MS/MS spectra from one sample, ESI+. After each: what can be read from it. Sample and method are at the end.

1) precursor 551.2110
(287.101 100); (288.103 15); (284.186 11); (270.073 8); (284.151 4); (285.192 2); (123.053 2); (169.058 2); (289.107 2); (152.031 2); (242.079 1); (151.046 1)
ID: Composition C26H32N4NaO8+; not identified further. Likely class: Carboxylic acids and derivatives. RT 75 s.
Peak formulas, by exact mass: 270.073 C13H13NNaO4+

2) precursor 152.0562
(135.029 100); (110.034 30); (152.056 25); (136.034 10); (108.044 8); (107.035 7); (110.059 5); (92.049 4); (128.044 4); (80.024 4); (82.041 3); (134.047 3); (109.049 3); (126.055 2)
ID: guanine, C5H5N5O, [M+H]+, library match (level 2). SMILES Nc1nc(=O)c2[nH]cnc2[nH]1 Alternative with the same formula: Isoguanine (Nc1nc(=O)[nH]c2nc[nH]c12). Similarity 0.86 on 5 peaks. RT 22 s.
Peak formulas, by exact mass: 110.034 C4H4N3O+ (loss of CH2N2); 135.029 C5H3N4O+ (loss of NH3); 152.056 C5H6N5O+ (precursor)

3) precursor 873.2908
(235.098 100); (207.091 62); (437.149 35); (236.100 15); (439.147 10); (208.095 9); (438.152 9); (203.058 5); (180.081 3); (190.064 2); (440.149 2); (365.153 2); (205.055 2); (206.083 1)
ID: Composition C44H43Cl2N12O4+; not identified further. Likely class: Benzene and substituted derivatives. RT 306 s.
Structure candidates for C22H21ClN6O2 [2M+H]+, most likely first: 30% Losartan carboxylic acid, CCCCc1nc(Cl)c(C(=O)O)n1Cc1ccc(-c2ccccc2-c2nn[nH]n2)cc1; 70% not listed
Peak formulas, by exact mass: 203.058 C8H12ClN2O2+; 207.091 C14H11N2+; 235.098 C14H11N4+

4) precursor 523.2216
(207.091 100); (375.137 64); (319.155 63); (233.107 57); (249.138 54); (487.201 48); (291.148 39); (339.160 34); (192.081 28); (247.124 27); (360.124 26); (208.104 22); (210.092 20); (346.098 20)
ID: Unassigned. RT 289 s.

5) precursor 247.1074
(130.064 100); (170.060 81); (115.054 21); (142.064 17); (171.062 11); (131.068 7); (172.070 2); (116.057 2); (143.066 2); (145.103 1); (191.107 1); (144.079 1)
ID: Composition C13H15N2O3+; not identified further. RT 195 s.
Peak formulas, by exact mass: 115.054 C9H7+ (loss of C4H8N2O3); 130.064 C9H8N+ (loss of C4H7NO3); 142.064 C10H8N+ (loss of C3H7NO3); 170.060 C11H8NO+ (loss of C2H7NO2)

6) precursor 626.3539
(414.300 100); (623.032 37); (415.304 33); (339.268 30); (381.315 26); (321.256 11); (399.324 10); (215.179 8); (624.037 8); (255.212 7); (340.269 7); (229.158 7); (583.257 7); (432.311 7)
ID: C32H52NO11+; most likely C32H51NO11 as [M+H]+. No structure assigned. Likely class: Steroids and steroid derivatives. RT 288 s.
Structure candidates for C32H51NO11 [M+H]+, most likely first: 23% Glycochenodeoxycholic acid 3-glucuronide, CC(CCC(=O)NCC(=O)O)C1CCC2C3C(O)CC4CC(OC5OC(C(=O)O)C(O)C(O)C5O)CCC4(C)C3CCC12C; 13% CC(CCC(=O)NCC(=O)O)C1CCC2C3CCC4CC(OC5OC(C(=O)O)C(O)C(O)C5O)CCC4(C)C3CC(O)C12C (in silico); 64% not listed
Peak formulas, by exact mass: 215.179 C16H23+; 229.158 C16H21O+; 321.256 C24H33+; 339.268 C24H35O+; 381.315 C27H41O+; 399.324 C27H43O2+; 414.300 C26H40NO3+; 432.311 C26H42NO4+ (loss of C6H10O7)

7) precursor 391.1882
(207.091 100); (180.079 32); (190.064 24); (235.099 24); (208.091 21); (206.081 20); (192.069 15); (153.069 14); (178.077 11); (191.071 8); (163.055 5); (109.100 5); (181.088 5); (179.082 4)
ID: Unassigned. RT 265 s.

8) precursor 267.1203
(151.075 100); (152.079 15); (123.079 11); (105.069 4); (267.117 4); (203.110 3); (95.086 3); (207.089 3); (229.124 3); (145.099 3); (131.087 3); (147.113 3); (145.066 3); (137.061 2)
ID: C12H20NaO5+; most likely C12H20O5 as [M+Na]+. No structure assigned. Another ion of the same compound would help confirm this. RT 219 s.
Peak formulas, by exact mass: 123.079 C8H11O+ (loss of C4H9NaO4); 151.075 C9H11O2+ (loss of C3H9NaO3); 267.117 C12H20NaO5+ (precursor)

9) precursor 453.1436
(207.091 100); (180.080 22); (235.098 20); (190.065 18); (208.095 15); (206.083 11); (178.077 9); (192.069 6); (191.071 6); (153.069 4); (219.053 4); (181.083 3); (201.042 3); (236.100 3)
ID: Composition C22H22ClN6O3+; not identified further. RT 247 s.
Peak formulas, by exact mass: 153.069 C12H9+; 180.080 C13H10N+; 190.065 C14H8N+; 206.083 C14H10N2+•; 207.091 C14H11N2+; 235.098 C14H11N4+

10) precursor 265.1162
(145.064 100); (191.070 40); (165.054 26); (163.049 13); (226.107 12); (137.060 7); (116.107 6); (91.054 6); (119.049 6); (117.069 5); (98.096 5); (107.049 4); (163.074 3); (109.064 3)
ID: C11H18N2NaO4+; most likely C11H18N2O4 as [M+Na]+. No structure assigned. Likely class: Carboxylic acids and derivatives. Another ion of the same compound would help confirm this. RT 125 s.
Peak formulas, by exact mass: 91.054 C7H7+ (loss of C4H11N2NaO4); 98.096 C6H12N+ (loss of C5H6NNaO4); 116.107 C6H14NO+ (loss of C5H4NNaO3); 117.069 C9H9+ (loss of C2H9N2NaO4); 119.049 C8H7O+ (loss of C3H11N2NaO3); 137.060 C8H9O2+ (loss of C3H9N2NaO2); 145.064 C10H9O+ (loss of CH9N2NaO3); 163.049 C8H7N2O2+ (loss of C3H11NaO2); 165.054 C9H9O3+ (loss of C2H9N2NaO); 191.070 C11H11O3+ (loss of H7N2NaO); 226.107 C11H16NO4+ (loss of H2NNa)

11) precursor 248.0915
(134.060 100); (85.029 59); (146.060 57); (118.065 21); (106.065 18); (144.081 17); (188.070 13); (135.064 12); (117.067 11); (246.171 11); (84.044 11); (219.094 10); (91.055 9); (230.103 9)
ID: Ion formula probably C13H14NO4+. RT 61 s.
Peak formulas, by exact mass: 84.044 C4H6NO+ (loss of C9H8O3); 85.029 C4H5O2+ (loss of C9H9NO2); 91.055 C7H7+ (loss of C6H7NO4); 106.065 C7H8N+ (loss of C6H6O4); 118.065 C8H8N+ (loss of C5H6O4); 134.060 C8H8NO+ (loss of C5H6O3); 144.081 C10H10N+ (loss of C3H4O4); 146.060 C9H8NO+ (loss of C4H6O3); 188.070 C11H10NO2+ (loss of C2H4O2)

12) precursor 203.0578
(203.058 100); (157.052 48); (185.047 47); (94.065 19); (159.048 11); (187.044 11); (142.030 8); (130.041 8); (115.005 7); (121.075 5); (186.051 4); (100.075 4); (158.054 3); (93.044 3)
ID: C8H12ClN2O2+; most likely C8H11ClN2O2 as [M+H]+. No structure assigned. Likely class: Azoles. RT 175 s.
Structure candidates for C8H11ClN2O2 [M+H]+, most likely first: 41% 2-butyl-5-chloro-1H-imidazole-4-carboxylic acid, CCCCc1nc(C(=O)O)c(Cl)[nH]1; 59% not listed
Peak formulas, by exact mass: 93.044 C5H5N2+ (loss of C3H7ClO2); 94.065 C6H8N+ (loss of C2H4ClNO2); 100.075 C5H10NO+ (loss of C3H2ClNO); 115.005 C4H4ClN2+ (loss of C4H8O2); 121.075 C7H9N2+ (loss of CH3ClO2); 130.041 C6H9ClN+ (loss of C2H3NO2); 157.052 C7H10ClN2+ (loss of CH2O2); 185.047 C8H10ClN2O+ (loss of H2O); 203.058 C8H12ClN2O2+ (precursor)

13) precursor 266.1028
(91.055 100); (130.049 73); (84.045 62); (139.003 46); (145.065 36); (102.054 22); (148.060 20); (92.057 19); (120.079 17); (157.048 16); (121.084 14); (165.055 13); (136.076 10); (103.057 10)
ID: C13H16NO5+; most likely C13H15NO5 as [M+H]+. No structure assigned. Likely class: Carboxylic acids and derivatives. RT 156 s.
Structure candidates for C13H15NO5 [M+H]+, most likely first: 32% N-Phenylacetylglutamic acid, O=C(O)CCC(NC(=O)Cc1ccccc1)C(=O)O; 68% not listed
Peak formulas, by exact mass: 84.045 C4H6NO+ (loss of C9H10O4); 91.055 C7H7+ (loss of C6H9NO5); 102.054 C4H8NO2+ (loss of C9H8O3); 130.049 C5H8NO3+ (loss of C8H8O2); 136.076 C8H10NO+ (loss of C5H6O4); 145.065 C10H9O+ (loss of C3H7NO4); 148.060 C5H10NO4+ (loss of C8H6O); 165.055 C9H9O3+ (loss of C4H7NO2)

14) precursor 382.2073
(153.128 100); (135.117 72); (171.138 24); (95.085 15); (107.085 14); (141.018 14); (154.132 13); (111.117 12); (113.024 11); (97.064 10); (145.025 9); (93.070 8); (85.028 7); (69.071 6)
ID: C16H32NO9+; most likely C16H28O9 as [M+NH4]+. No structure assigned. RT 254 s.
Peak formulas, by exact mass: 85.028 C4H5O2+; 93.070 C7H9+; 95.085 C7H11+; 97.064 C6H9O+; 107.085 C8H11+; 111.117 C8H15+; 135.117 C10H15+; 141.018 C6H5O4+; 153.128 C10H17O+; 171.138 C10H19O2+

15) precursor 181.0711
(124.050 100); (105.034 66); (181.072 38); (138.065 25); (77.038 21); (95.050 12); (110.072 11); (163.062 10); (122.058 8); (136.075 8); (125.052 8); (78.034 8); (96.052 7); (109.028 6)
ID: C7H9N4O2+; most likely C7H8N4O2 as [M+H]+. No structure assigned. RT 29 s.
Structure candidates for C7H8N4O2 [M+H]+, most likely first: 16% Theobromine, Cn1cnc2c1c(=O)[nH]c(=O)n2C; 7% 3,7-dimethyl-9H-purine-6,8-dione, Cn1cnc(=O)c2c1[nH]c(=O)n2C; 5% 1,7-dimethyl-9H-purine-6,8-dione, Cn1cnc2[nH]c(=O)n(C)c2c1=O; 4% 1,9-dimethyl-7H-purine-6,8-dione, Cn1cnc2c([nH]c(=O)n2C)c1=O; 68% not listed
Peak formulas, by exact mass: 78.034 C5H4N+ (loss of C2H5N3O2); 124.050 C5H6N3O+ (loss of C2H3NO); 138.065 C6H8N3O+ (loss of HNCO); 181.072 C7H9N4O2+ (precursor)

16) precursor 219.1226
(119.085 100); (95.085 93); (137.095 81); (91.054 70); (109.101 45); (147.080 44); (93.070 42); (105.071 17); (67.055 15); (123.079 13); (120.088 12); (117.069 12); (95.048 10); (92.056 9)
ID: C10H19O5+; most likely C10H18O5 as [M+H]+. No structure assigned. RT 179 s.
Structure candidates for C10H18O5 [M+H]+, most likely first: 7% 5-Hydroxysebacate, O=C(O)CCCCC(O)CCCC(=O)O; 4% Hydroxysebacic acid, O=C(O)CCCCCCC(O)CC(=O)O; 89% not listed
Peak formulas, by exact mass: 67.055 C5H7+ (loss of C5H12O5); 91.054 C7H7+ (loss of C3H12O5); 93.070 C7H9+ (loss of C3H10O5); 95.048 C6H7O+ (loss of C4H12O4); 95.085 C7H11+ (loss of C3H8O5); 105.071 C8H9+ (loss of C2H10O5); 109.101 C8H13+ (loss of C2H6O5); 117.069 C9H9+ (loss of CH10O5); 119.085 C9H11+ (loss of CH8O5); 137.095 C9H13O+ (loss of CH6O4); 147.080 C10H11O+ (loss of H8O4)

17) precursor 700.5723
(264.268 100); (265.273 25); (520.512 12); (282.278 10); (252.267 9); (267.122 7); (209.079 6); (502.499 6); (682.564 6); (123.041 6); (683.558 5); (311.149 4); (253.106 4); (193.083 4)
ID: Fragments are those of a hexosylceramide. Mass fits HexCer 18:1;O2/16:0, C40H77NO8, as [M+H]+. Double-bond positions are not determined. RT 583 s.
Peak formulas, by exact mass: 252.267 C17H34N+; 253.106 C13H17O5+; 264.268 C18H34N+; 267.122 C14H19O5+; 282.278 C18H36NO+; 311.149 C16H23O6+; 502.499 C34H64NO+ (loss of C6H14O7)

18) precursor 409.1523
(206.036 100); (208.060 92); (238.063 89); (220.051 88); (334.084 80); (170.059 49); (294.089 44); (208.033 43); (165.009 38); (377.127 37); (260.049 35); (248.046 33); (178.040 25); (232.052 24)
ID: [M+H]+ of C20H25ClN2O5. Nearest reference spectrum amlodipine, CCOC(=O)C1=C(COCCN)NC(C)=C(C(=O)OC)C1c1ccccc1Cl; the fit is partial, so an isomer is as likely. Could also be CCOC(O)=C1C(COCCN)=NC(C)=C(C(=O)OC)C1c1ccccc1Cl. RT 272 s.
Peak formulas, by exact mass: 165.009 C9H6ClO+; 170.059 C11H8NO+; 206.036 C11H9ClNO+; 208.060 C10H10NO4+; 220.051 C12H11ClNO+ (loss of C8H15NO4); 232.052 C13H11ClNO+ (loss of C7H15NO4); 238.063 C12H13ClNO2+ (loss of C8H13NO3); 248.046 C13H11ClNO2+ (loss of C7H15NO3); 294.089 C15H17ClNO3+ (loss of C5H9NO2); 334.084 C17H17ClNO4+ (loss of C3H9NO); 377.127 C19H22ClN2O4+ (loss of CH4O)

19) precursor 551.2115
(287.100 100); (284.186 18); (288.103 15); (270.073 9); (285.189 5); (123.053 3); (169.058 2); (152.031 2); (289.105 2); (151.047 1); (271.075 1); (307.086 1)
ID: Composition C26H32N4NaO8+; not identified further. Likely class: Carboxylic acids and derivatives. RT 100 s.
Peak formulas, by exact mass: 270.073 C13H13NNaO4+; 284.186 C15H26NO4+

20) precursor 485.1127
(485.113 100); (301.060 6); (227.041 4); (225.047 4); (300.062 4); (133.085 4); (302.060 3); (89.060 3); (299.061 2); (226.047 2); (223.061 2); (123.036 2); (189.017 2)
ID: Composition C23H21F3N2NaO3S+; not identified further. Another ion of the same compound would help confirm this. RT 456 s.

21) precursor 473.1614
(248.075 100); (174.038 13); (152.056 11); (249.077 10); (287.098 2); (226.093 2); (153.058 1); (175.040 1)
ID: Composition C16H22N10NaO6+; not identified further. Likely class: Imidazopyrimidines. RT 23 s.
Peak formulas, by exact mass: 174.038 C5H5N5NaO+; 248.075 C8H11N5NaO3+

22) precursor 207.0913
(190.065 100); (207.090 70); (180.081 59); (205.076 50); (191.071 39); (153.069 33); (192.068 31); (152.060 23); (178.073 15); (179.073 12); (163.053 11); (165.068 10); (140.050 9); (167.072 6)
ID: C14H11N2+; most likely C14H10N2 as [M+H]+. No structure assigned. RT 306 s.
Structure candidates for C14H10N2 [M+H]+, most likely first: 8% Phenanthrene-9,10-diimine, N=C1C(=N)c2ccccc2-c2ccccc21; 5% C1=c2cccc3c2=C(NN1)c1ccccc1-3; 3% phenanthrene-1,2-diimine, N=C1C=Cc2c(ccc3ccccc23)C1=N; 84% not listed
Peak formulas, by exact mass: 140.050 C10H6N+ (loss of C4H5N); 153.069 C12H9+ (loss of C2H2N2); 163.053 C13H7+ (loss of CH4N2); 165.068 C13H9+ (loss of CH2N2); 179.073 C13H9N+•; 180.081 C13H10N+ (loss of HCN); 190.065 C14H8N+ (loss of NH3); 207.090 C14H11N2+ (precursor)

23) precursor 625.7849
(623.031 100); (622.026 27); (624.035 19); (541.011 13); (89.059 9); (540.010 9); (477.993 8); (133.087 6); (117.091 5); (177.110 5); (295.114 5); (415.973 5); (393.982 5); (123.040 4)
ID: Unassigned. RT 488 s.

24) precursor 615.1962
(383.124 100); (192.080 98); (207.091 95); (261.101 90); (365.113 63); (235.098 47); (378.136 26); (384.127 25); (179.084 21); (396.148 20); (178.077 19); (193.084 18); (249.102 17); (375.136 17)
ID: C28H32ClN6O8+; most likely C28H31ClN6O8 as [M+H]+. No structure assigned. RT 233 s.
Peak formulas, by exact mass: 178.077 C14H10+•; 179.084 C14H11+; 192.080 C14H10N+; 207.091 C14H11N2+; 249.102 C16H13N2O+; 261.101 C17H13N2O+

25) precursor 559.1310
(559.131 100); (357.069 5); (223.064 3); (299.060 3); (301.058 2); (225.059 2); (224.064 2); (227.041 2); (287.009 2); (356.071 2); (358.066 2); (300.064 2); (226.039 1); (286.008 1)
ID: Not annotated. RT 496 s.

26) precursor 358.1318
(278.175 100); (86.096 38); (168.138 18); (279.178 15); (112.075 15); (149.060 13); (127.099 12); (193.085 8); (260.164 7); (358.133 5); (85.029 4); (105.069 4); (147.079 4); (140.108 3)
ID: C16H24NO6S+; most likely C16H23NO6S as [M+H]+. No structure assigned. RT 236 s.
Structure candidates for C16H23NO6S [M+H]+, most likely first: 42% Desmethyltetrahydropiperine sulfate, O=C(CCCCc1ccc(O)c(OS(=O)(=O)O)c1)N1CCCCC1; 7% O=C(CCCCc1ccc(OS(=O)(=O)O)c(O)c1)N1CCCCC1 (in silico); 51% not listed
Peak formulas, by exact mass: 85.029 C4H5O2+; 86.096 C5H12N+; 105.069 C8H9+; 112.075 C6H10NO+; 149.060 C9H9O2+; 168.138 C10H18NO+ (loss of C6H6O5S); 193.085 C11H13O3+ (loss of C5H11NO3S); 260.164 C16H22NO2+ (loss of H2O4S); 278.175 C16H24NO3+ (loss of SO3); 358.133 C16H24NO6S+ (precursor)

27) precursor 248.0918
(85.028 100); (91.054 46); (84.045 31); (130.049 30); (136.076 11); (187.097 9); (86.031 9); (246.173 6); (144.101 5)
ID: C13H14NO4+; most likely C13H13NO4 as [M+H]+. No structure assigned. RT 106 s.
Peak formulas, by exact mass: 84.045 C4H6NO+ (loss of C9H8O3); 85.028 C4H5O2+ (loss of C9H9NO2); 91.054 C7H7+ (loss of C6H7NO4); 130.049 C5H8NO3+ (loss of C8H6O); 136.076 C8H10NO+ (loss of C5H4O3)

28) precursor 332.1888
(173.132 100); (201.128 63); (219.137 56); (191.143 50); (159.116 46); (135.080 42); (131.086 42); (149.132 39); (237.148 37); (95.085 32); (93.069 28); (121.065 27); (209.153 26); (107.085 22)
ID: Composition C16H30NO4S+; not identified further. RT 243 s.
Peak formulas, by exact mass: 93.069 C7H9+; 95.085 C7H11+; 107.085 C8H11+; 121.065 C8H9O+; 131.086 C10H11+; 135.080 C9H11O+ (loss of C7H19NO3S); 149.132 C11H17+ (loss of C5H13NO4S); 159.116 C12H15+ (loss of C4H15NO4S); 173.132 C13H17+ (loss of C3H13NO4S); 191.143 C13H19O+ (loss of C3H11NO3S); 209.153 C13H21O2+ (loss of C3H9NO2S); 219.137 C14H19O2+ (loss of C2H11NO2S); 237.148 C14H21O3+ (loss of C2H9NOS)

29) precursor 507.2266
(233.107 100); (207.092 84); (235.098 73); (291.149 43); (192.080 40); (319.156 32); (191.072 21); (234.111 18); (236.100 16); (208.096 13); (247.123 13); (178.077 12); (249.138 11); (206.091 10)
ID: C27H32ClN6O2+; most likely C27H31ClN6O2 as [M+H]+. No structure assigned. RT 346 s.
Peak formulas, by exact mass: 178.077 C14H10+•; 191.072 C14H9N+•; 192.080 C14H10N+; 206.091 C10H12N3O2+; 207.092 C14H11N2+; 233.107 C16H13N2+; 235.098 C14H11N4+; 247.123 C17H15N2+; 249.138 C17H17N2+

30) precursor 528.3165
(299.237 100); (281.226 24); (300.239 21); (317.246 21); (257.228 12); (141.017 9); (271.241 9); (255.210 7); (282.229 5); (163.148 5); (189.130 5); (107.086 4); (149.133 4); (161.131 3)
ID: C27H46NO9+; most likely C27H42O9 as [M+NH4]+. No structure assigned. Likely class: Steroids and steroid derivatives. RT 295 s.
Peak formulas, by exact mass: 141.017 C6H5O4+; 163.148 C12H19+; 255.210 C19H27+; 271.241 C20H31+; 281.226 C21H29+; 299.237 C21H31O+; 317.246 C21H33O2+

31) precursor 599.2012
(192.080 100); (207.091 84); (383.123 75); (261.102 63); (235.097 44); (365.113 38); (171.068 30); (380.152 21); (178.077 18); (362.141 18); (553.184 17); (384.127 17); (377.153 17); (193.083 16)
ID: C28H32ClN6O7+; most likely C28H31ClN6O7 as [M+H]+. No structure assigned. Likely class: Benzene and substituted derivatives. RT 270 s.
Structure candidates for C28H31ClN6O7 [M+H]+, most likely first: 41% losartan n2-glucuronide, CCCCc1nc(Cl)c(CO)n1Cc1ccc(-c2ccccc2-c2nnn(C3OC(C(=O)O)C(O)C(O)C3O)n2)cc1; 27% CCCCc1nc(Cl)c(CO)n1Cc1ccc(-c2ccccc2-c2nnnn2C2OC(C(=O)O)C(O)C(O)C2O)cc1; 3% CCCCc1nc(Cl)c(COC2OC(C(=O)O)C(O)C(O)C2O)n1Cc1ccc(-c2ccccc2-c2nn[nH]n2)cc1; 29% not listed
Peak formulas, by exact mass: 171.068 C8H12ClN2+; 178.077 C14H10+•; 192.080 C14H10N+; 207.091 C14H11N2+; 235.097 C14H11N4+; 261.102 C17H13N2O+; 380.152 C22H23ClN3O+

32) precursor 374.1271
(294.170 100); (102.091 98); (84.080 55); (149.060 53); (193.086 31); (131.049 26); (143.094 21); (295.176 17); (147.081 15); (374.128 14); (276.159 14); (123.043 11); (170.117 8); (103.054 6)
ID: C16H24NO7S+; most likely C16H23NO7S as [M+H]+. No structure assigned. RT 182 s.
Structure candidates for C16H23NO7S [M+H]+, most likely first: 46% O=C(CCCCc1ccc(O)c(OS(=O)(=O)O)c1)N1CCC(O)CC1; 3% O=C(CCCCc1ccc(O)c(OS(=O)(=O)O)c1)N1CCCC(O)C1 (in silico); 51% not listed
Peak formulas, by exact mass: 84.080 C5H10N+; 102.091 C5H12NO+; 103.054 C8H7+; 123.043 C7H7O2+; 131.049 C9H7O+; 147.081 C10H11O+; 149.060 C9H9O2+; 170.117 C9H16NO2+; 193.086 C11H13O3+ (loss of C5H11NO4S); 276.159 C16H22NO3+ (loss of H2O4S); 294.170 C16H24NO4+ (loss of SO3); 374.128 C16H24NO7S+ (precursor)

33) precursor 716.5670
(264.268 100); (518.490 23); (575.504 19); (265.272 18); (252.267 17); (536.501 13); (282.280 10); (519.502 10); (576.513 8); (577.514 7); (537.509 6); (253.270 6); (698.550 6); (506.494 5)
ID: Level 3: C40H77NO9 | [M+H]+ | HexCer 34:1;O3 or isomer. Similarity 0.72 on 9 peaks. RT 573 s.
Peak formulas, by exact mass: 252.267 C17H34N+; 264.268 C18H34N+; 518.490 C34H64NO2+ (loss of C6H14O7); 536.501 C34H66NO3+ (loss of C6H12O6)

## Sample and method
Organism: Homo sapiens
Instrument: maXis
Run details: treatment: storage in freezer for 3 months; material: urine
Dataset: Urine Storage Study 5.16.22
Keywords: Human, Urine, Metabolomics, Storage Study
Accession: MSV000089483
